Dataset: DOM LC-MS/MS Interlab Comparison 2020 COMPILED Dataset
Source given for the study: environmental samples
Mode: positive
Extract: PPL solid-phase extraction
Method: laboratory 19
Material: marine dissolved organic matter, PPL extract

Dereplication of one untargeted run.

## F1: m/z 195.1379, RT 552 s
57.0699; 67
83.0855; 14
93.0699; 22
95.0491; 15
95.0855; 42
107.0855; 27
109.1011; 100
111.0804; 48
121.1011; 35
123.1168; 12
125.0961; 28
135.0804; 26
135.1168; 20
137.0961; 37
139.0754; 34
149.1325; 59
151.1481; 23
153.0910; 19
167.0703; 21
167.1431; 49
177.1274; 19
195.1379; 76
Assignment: The ion is C12H19O2+.
Assigned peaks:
  57.0699 C4H9+
  83.0855 C6H11+
  93.0699 C7H9+
  95.0491 C6H7O+
  95.0855 C7H11+
  107.0855 C8H11+
  109.1011 C8H13+
  111.0804 C7H11O+
  123.1168 C9H15+
  125.0961 C8H13O+
  135.0804 C9H11O+
  135.1168 C10H15+
  137.0961 C9H13O+
  139.0754 C8H11O2+
  149.1325 C11H17+
  151.1481 C11H19+
  153.0910 C9H13O2+
  167.1431 C11H19O+
  177.1274 C12H17O+
  195.1379 precursor

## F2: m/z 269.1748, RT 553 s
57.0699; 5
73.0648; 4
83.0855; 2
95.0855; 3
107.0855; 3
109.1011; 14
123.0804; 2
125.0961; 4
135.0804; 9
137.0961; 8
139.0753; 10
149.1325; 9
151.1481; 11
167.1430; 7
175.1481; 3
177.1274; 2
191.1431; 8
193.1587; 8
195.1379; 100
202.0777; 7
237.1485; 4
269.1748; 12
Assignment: Ion C15H25O4+, likely [M+H]+ of C15H24O4; structure open.
Assigned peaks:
  57.0699 C4H9+
  109.1011 C8H13+
  135.0804 C9H11O+
  137.0961 C9H13O+
  139.0753 C8H11O2+
  149.1325 C11H17+
  151.1481 C11H19+
  167.1430 C11H19O+
  191.1431 C13H19O+
  193.1587 C13H21O+
  195.1379 C12H19O2+
  237.1485 C14H21O3+
  269.1748 precursor

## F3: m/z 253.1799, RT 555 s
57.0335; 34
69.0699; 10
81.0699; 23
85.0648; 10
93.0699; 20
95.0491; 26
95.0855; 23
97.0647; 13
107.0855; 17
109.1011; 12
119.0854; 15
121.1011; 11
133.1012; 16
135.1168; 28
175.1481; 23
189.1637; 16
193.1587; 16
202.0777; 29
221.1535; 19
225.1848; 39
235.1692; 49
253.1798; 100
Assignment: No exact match. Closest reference: 1-methyl-4-(6-methylhept-5-en-2-yl)-2,3-dioxabicyclo[2.2.2]oct-5-ene, CC(C)=CCCC(C)C12C=CC(C)(CC1)OO2 ([M+H-H2O]+ 219.1743), shifted by +34.0055 (+H2O2). 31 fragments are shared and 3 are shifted. Ion formula C15H25O3+. Treat the relationship as a lead only.
Assigned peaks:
  69.0699 C5H9+
  81.0699 C6H9+
  93.0699 C7H9+
  95.0491 C6H7O+
  95.0855 C7H11+
  97.0647 C6H9O+
  107.0855 C8H11+
  109.1011 C8H13+
  119.0854 C9H11+
  133.1012 C10H13+
  135.1168 C10H15+
  175.1481 C13H19+
  225.1848 C14H25O2+
  235.1692 C15H23O2+
  253.1798 precursor

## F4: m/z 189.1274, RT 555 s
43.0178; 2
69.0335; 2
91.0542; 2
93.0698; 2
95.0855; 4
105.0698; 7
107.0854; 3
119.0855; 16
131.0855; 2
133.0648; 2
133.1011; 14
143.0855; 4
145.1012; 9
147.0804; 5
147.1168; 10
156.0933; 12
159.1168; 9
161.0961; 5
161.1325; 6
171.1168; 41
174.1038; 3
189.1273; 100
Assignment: The ion is C13H17O+.
Assigned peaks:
  43.0178 C2H3O+
  69.0335 C4H5O+
  91.0542 C7H7+
  93.0698 C7H9+
  95.0855 C7H11+
  105.0698 C8H9+
  107.0854 C8H11+
  119.0855 C9H11+
  131.0855 C10H11+
  133.0648 C9H9O+
  133.1011 C10H13+
  143.0855 C11H11+
  145.1012 C11H13+
  147.0804 C10H11O+
  147.1168 C11H15+
  156.0933 C12H12+•
  159.1168 C12H15+
  161.0961 C11H13O+
  161.1325 C12H17+
  171.1168 C13H15+
  189.1273 precursor

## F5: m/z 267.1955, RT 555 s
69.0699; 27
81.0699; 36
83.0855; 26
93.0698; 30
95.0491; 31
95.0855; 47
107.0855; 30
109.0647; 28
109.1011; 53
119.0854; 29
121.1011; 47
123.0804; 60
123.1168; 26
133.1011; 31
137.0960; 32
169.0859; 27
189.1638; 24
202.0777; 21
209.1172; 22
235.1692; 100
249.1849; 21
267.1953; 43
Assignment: The ion is C16H27O3+.
Assigned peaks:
  69.0699 C5H9+
  81.0699 C6H9+
  83.0855 C6H11+
  93.0698 C7H9+
  95.0491 C6H7O+
  95.0855 C7H11+
  107.0855 C8H11+
  109.0647 C7H9O+
  109.1011 C8H13+
  119.0854 C9H11+
  123.1168 C9H15+
  133.1011 C10H13+
  137.0960 C9H13O+
  169.0859 C9H13O3+
  189.1638 C14H21+
  209.1172 C12H17O3+
  235.1692 C15H23O2+
  249.1849 C16H25O2+
  267.1953 precursor

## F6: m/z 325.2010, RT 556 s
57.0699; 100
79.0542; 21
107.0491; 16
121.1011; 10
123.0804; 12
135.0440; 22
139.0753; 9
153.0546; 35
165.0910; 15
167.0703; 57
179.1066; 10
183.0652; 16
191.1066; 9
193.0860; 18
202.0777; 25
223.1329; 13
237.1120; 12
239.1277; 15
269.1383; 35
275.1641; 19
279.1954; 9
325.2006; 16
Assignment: The ion is C18H29O5+.
Assigned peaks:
  57.0699 C4H9+
  79.0542 C6H7+
  107.0491 C7H7O+
  135.0440 C8H7O2+
  139.0753 C8H11O2+
  153.0546 C8H9O3+
  165.0910 C10H13O2+
  167.0703 C9H11O3+
  179.1066 C11H15O2+
  183.0652 C9H11O4+
  191.1066 C12H15O2+
  193.0860 C11H13O3+
  223.1329 C13H19O3+
  237.1120 C13H17O4+
  239.1277 C13H19O4+
  269.1383 C14H21O5+
  275.1641 C17H23O3+
  279.1954 C17H27O3+
  325.2006 precursor

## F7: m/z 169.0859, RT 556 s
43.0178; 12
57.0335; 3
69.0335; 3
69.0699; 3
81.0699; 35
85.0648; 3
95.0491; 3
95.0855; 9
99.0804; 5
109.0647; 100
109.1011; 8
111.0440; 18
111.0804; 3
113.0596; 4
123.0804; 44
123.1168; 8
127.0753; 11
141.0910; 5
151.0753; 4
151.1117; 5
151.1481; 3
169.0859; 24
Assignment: The ion is C9H13O3+. Co-elutes with F5, which gives this ion as a fragment: possibly formed in the source.
Assigned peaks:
  43.0178 C2H3O+
  81.0699 C6H9+
  95.0855 C7H11+
  99.0804 C6H11O+
  109.0647 C7H9O+
  111.0440 C6H7O2+
  113.0596 C6H9O2+
  127.0753 C7H11O2+
  141.0910 C8H13O2+
  169.0859 precursor

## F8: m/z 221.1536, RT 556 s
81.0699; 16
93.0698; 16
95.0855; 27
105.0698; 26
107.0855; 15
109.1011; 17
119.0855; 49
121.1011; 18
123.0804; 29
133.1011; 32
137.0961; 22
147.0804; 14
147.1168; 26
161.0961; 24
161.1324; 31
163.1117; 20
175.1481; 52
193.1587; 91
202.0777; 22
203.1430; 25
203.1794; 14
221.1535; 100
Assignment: The ion is C14H21O2+.
Assigned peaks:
  81.0699 C6H9+
  93.0698 C7H9+
  95.0855 C7H11+
  105.0698 C8H9+
  107.0855 C8H11+
  109.1011 C8H13+
  119.0855 C9H11+
  133.1011 C10H13+
  137.0961 C9H13O+
  147.0804 C10H11O+
  147.1168 C11H15+
  161.0961 C11H13O+
  161.1324 C12H17+
  163.1117 C11H15O+
  175.1481 C13H19+
  193.1587 C13H21O+
  203.1430 C14H19O+
  221.1535 precursor

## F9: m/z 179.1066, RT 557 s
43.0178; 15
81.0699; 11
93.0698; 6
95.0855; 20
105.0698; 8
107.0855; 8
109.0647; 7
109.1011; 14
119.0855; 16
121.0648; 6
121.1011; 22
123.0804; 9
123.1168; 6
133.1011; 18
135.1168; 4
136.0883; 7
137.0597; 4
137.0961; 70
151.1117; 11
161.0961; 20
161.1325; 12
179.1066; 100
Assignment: The ion is C11H15O2+. Class: Organooxygen compounds. May be an in-source fragment.
Assigned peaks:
  43.0178 C2H3O+
  81.0699 C6H9+
  93.0698 C7H9+
  95.0855 C7H11+
  105.0698 C8H9+
  107.0855 C8H11+
  109.0647 C7H9O+
  109.1011 C8H13+
  119.0855 C9H11+
  121.0648 C8H9O+
  123.1168 C9H15+
  133.1011 C10H13+
  135.1168 C10H15+
  137.0597 C8H9O2+
  137.0961 C9H13O+
  151.1117 C10H15O+
  161.0961 C11H13O+
  179.1066 precursor

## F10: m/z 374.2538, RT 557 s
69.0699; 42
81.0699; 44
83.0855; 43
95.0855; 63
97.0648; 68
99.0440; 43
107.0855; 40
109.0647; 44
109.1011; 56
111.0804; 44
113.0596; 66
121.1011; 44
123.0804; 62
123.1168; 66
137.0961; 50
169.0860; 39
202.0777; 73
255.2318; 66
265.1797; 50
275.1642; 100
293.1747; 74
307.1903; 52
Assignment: Ion C19H36NO6+, likely [M+NH4]+ of C19H32O6; structure open.
Assigned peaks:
  69.0699 C5H9+
  81.0699 C6H9+
  83.0855 C6H11+
  95.0855 C7H11+
  97.0648 C6H9O+
  99.0440 C5H7O2+
  107.0855 C8H11+
  109.0647 C7H9O+
  109.1011 C8H13+
  111.0804 C7H11O+
  113.0596 C6H9O2+
  123.1168 C9H15+
  137.0961 C9H13O+
  169.0860 C9H13O3+
  255.2318 C16H31O2+
  265.1797 C16H25O3+
  275.1642 C17H23O3+
  293.1747 C17H25O4+
  307.1903 C18H27O4+

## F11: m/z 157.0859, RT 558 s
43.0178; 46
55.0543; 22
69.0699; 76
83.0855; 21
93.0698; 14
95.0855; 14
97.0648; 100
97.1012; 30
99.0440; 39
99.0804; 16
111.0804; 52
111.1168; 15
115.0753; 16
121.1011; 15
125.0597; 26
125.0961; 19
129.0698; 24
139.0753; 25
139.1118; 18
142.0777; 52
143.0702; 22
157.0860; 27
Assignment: The ion is C8H13O3+.
Assigned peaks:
  43.0178 C2H3O+
  55.0543 C4H7+
  69.0699 C5H9+
  83.0855 C6H11+
  93.0698 C7H9+
  95.0855 C7H11+
  97.0648 C6H9O+
  99.0440 C5H7O2+
  99.0804 C6H11O+
  111.0804 C7H11O+
  115.0753 C6H11O2+
  125.0597 C7H9O2+
  139.0753 C8H11O2+
  143.0702 C7H11O3+
  157.0860 precursor

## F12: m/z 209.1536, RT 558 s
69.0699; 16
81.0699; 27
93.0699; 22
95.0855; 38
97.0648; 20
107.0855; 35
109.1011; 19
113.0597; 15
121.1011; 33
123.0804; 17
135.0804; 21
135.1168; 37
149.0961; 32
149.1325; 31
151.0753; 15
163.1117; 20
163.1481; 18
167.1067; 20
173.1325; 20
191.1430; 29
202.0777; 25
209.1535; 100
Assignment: The ion is C13H21O2+.
Assigned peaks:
  69.0699 C5H9+
  81.0699 C6H9+
  93.0699 C7H9+
  95.0855 C7H11+
  97.0648 C6H9O+
  107.0855 C8H11+
  109.1011 C8H13+
  113.0597 C6H9O2+
  135.0804 C9H11O+
  135.1168 C10H15+
  149.0961 C10H13O+
  149.1325 C11H17+
  151.0753 C9H11O2+
  163.1117 C11H15O+
  163.1481 C12H19+
  167.1067 C10H15O2+
  173.1325 C13H17+
  191.1430 C13H19O+
  209.1535 precursor

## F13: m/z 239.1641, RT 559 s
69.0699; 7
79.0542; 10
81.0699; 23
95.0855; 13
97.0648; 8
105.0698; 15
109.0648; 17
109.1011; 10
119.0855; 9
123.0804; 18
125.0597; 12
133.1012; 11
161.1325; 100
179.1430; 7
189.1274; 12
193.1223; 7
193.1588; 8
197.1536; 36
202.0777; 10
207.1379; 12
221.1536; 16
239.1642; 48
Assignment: Ion C14H23O3+, likely [M+H]+ of C14H22O3; structure open.
Assigned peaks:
  69.0699 C5H9+
  79.0542 C6H7+
  81.0699 C6H9+
  95.0855 C7H11+
  97.0648 C6H9O+
  105.0698 C8H9+
  109.0648 C7H9O+
  109.1011 C8H13+
  119.0855 C9H11+
  125.0597 C7H9O2+
  133.1012 C10H13+
  161.1325 C12H17+
  179.1430 C12H19O+
  189.1274 C13H17O+
  193.1223 C12H17O2+
  193.1588 C13H21O+
  197.1536 C12H21O2+
  207.1379 C13H19O2+
  221.1536 C14H21O2+
  239.1642 precursor

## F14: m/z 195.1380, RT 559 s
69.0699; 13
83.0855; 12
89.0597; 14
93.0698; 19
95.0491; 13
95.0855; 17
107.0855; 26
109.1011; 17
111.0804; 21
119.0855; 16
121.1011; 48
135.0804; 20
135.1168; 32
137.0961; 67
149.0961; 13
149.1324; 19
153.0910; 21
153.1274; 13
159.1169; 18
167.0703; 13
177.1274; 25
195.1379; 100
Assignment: The ion is C12H19O2+.
Assigned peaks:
  69.0699 C5H9+
  83.0855 C6H11+
  93.0698 C7H9+
  95.0491 C6H7O+
  95.0855 C7H11+
  107.0855 C8H11+
  109.1011 C8H13+
  111.0804 C7H11O+
  119.0855 C9H11+
  135.0804 C9H11O+
  135.1168 C10H15+
  137.0961 C9H13O+
  149.0961 C10H13O+
  149.1324 C11H17+
  153.0910 C9H13O2+
  153.1274 C10H17O+
  159.1169 C12H15+
  177.1274 C12H17O+
  195.1379 precursor

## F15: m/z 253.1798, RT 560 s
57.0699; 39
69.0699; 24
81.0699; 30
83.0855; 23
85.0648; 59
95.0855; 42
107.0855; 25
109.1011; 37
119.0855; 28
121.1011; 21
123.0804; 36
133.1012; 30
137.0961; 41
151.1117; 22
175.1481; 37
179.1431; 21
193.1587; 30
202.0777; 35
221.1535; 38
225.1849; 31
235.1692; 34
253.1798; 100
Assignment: The ion is C15H25O3+.
Assigned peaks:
  57.0699 C4H9+
  69.0699 C5H9+
  81.0699 C6H9+
  83.0855 C6H11+
  85.0648 C5H9O+
  95.0855 C7H11+
  107.0855 C8H11+
  109.1011 C8H13+
  119.0855 C9H11+
  133.1012 C10H13+
  137.0961 C9H13O+
  151.1117 C10H15O+
  175.1481 C13H19+
  179.1431 C12H19O+
  193.1587 C13H21O+
  221.1535 C14H21O2+
  225.1849 C14H25O2+
  235.1692 C15H23O2+
  253.1798 precursor

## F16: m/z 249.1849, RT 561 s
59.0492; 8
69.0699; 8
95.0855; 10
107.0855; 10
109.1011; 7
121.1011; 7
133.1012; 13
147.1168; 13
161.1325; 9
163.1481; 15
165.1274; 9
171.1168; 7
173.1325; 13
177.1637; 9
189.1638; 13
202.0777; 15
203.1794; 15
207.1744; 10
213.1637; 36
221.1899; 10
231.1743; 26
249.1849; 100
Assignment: The ion is C16H25O2+.
Assigned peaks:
  59.0492 C3H7O+
  69.0699 C5H9+
  95.0855 C7H11+
  107.0855 C8H11+
  109.1011 C8H13+
  133.1012 C10H13+
  147.1168 C11H15+
  161.1325 C12H17+
  163.1481 C12H19+
  165.1274 C11H17O+
  171.1168 C13H15+
  173.1325 C13H17+
  177.1637 C13H21+
  189.1638 C14H21+
  203.1794 C15H23+
  207.1744 C14H23O+
  213.1637 C16H21+
  221.1899 C15H25O+
  231.1743 C16H23O+
  249.1849 precursor

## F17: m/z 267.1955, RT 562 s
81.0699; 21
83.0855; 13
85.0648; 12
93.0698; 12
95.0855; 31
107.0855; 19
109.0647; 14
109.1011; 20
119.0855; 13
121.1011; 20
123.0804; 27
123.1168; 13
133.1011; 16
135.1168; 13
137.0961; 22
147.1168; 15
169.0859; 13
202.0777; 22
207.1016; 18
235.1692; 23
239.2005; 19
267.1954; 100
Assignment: The ion is C16H27O3+.
Assigned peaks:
  81.0699 C6H9+
  83.0855 C6H11+
  85.0648 C5H9O+
  93.0698 C7H9+
  95.0855 C7H11+
  107.0855 C8H11+
  109.0647 C7H9O+
  109.1011 C8H13+
  119.0855 C9H11+
  123.1168 C9H15+
  133.1011 C10H13+
  135.1168 C10H15+
  137.0961 C9H13O+
  147.1168 C11H15+
  169.0859 C9H13O3+
  235.1692 C15H23O2+
  239.2005 C15H27O2+
  267.1954 precursor

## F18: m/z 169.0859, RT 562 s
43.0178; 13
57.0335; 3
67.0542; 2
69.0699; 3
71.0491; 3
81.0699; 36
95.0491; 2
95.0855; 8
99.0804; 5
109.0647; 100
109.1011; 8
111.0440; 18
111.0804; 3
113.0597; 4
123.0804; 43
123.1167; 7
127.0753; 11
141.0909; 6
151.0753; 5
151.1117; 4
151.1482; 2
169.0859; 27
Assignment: The ion is C9H13O3+.
Assigned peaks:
  43.0178 C2H3O+
  81.0699 C6H9+
  95.0855 C7H11+
  99.0804 C6H11O+
  109.0647 C7H9O+
  111.0440 C6H7O2+
  113.0597 C6H9O2+
  127.0753 C7H11O2+
  141.0909 C8H13O2+
  151.0753 C9H11O2+
  169.0859 precursor

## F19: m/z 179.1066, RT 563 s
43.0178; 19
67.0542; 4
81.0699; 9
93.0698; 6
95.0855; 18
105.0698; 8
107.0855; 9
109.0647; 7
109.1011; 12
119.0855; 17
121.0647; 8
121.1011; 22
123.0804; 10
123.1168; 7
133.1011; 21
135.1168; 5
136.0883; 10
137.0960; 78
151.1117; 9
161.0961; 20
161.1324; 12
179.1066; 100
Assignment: The ion is C11H15O2+. Class: Organooxygen compounds.
Assigned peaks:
  43.0178 C2H3O+
  67.0542 C5H7+
  81.0699 C6H9+
  93.0698 C7H9+
  95.0855 C7H11+
  105.0698 C8H9+
  107.0855 C8H11+
  109.0647 C7H9O+
  109.1011 C8H13+
  119.0855 C9H11+
  121.0647 C8H9O+
  123.1168 C9H15+
  133.1011 C10H13+
  135.1168 C10H15+
  136.0883 C9H12O+•
  137.0960 C9H13O+
  151.1117 C10H15O+
  161.0961 C11H13O+
  179.1066 precursor

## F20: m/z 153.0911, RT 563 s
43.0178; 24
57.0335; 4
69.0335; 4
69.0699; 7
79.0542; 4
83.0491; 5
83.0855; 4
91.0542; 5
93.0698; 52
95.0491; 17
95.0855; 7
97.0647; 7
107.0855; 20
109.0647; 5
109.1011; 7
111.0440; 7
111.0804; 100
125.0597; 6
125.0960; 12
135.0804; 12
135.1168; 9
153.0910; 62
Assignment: The ion is C9H13O2+.
Assigned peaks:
  43.0178 C2H3O+
  69.0699 C5H9+
  83.0491 C5H7O+
  91.0542 C7H7+
  93.0698 C7H9+
  95.0491 C6H7O+
  95.0855 C7H11+
  97.0647 C6H9O+
  107.0855 C8H11+
  109.0647 C7H9O+
  109.1011 C8H13+
  111.0440 C6H7O2+
  111.0804 C7H11O+
  125.0597 C7H9O2+
  125.0960 C8H13O+
  135.0804 C9H11O+
  153.0910 precursor
